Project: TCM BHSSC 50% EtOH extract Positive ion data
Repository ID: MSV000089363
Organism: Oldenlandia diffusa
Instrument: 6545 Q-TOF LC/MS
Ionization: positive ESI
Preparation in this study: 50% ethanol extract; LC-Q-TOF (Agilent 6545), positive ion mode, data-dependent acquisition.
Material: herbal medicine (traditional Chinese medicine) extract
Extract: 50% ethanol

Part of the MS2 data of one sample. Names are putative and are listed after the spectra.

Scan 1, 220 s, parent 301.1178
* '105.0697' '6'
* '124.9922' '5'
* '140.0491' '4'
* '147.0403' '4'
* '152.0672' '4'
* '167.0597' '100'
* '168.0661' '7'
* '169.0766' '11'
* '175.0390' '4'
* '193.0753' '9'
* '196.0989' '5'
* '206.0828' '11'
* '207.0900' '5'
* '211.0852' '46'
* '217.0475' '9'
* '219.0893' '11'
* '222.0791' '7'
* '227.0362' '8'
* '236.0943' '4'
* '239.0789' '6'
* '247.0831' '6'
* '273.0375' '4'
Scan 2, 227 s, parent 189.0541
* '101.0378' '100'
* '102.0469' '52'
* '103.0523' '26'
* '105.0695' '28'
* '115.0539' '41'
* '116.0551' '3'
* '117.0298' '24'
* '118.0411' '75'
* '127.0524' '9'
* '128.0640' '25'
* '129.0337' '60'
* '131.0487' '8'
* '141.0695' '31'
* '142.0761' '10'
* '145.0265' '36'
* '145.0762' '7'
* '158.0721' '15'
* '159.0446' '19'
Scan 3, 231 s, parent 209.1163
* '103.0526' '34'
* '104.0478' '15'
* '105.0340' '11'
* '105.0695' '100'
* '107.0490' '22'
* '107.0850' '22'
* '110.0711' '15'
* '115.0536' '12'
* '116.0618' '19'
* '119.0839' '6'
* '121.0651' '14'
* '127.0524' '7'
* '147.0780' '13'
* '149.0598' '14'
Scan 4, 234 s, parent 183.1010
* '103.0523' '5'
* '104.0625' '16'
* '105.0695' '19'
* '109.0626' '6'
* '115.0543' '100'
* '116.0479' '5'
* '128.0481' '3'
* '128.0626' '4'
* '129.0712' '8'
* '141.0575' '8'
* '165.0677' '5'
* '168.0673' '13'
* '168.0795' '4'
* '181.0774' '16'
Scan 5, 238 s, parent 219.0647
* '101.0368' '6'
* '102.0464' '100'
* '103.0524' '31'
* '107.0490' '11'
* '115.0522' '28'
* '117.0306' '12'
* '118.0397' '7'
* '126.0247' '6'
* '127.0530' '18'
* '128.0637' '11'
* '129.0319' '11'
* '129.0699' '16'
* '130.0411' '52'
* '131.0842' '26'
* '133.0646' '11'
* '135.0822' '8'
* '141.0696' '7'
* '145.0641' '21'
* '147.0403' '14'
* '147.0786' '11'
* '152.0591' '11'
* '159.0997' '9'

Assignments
1 (301.1178): Likely formula C16H16N2O4 ([M+H]+, ion C16H17N2O4+). Likely class: Harmala alkaloids.
Structure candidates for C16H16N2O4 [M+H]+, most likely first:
- 51% 3,4,5-trihydroxy-1-(9H-pyrido[3,4-b]indol-1-yl)pentan-1-one, O=C(CC(O)C(O)CO)c1nccc2c1[nH]c1ccccc12
- 49% something else
2 (189.0541): The ion is C11H9O3+.
3 (209.1163): The ion is C12H17O3+. (p = 0.99).
Structure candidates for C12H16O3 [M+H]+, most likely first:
- 8% CC1=CC2=C(C)C(=O)C(C)C(O)C2CO1 (in silico)
- 5% Aplysiopsene A, CCC=C(C)c1cc(OC)c(C)c(=O)o1
- 87% something else
4 (183.1010): Likely formula C10H14O3 ([M+H]+, ion C10H15O3+).
Structure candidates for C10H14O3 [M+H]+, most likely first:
- 11% 2-(2-hydroxyethyl)-3-methoxy-5-methylphenol, COc1cc(C)cc(O)c1CCO
- 89% something else
5 (219.0647): Likely formula C12H10O4 ([M+H]+, ion C12H11O4+).
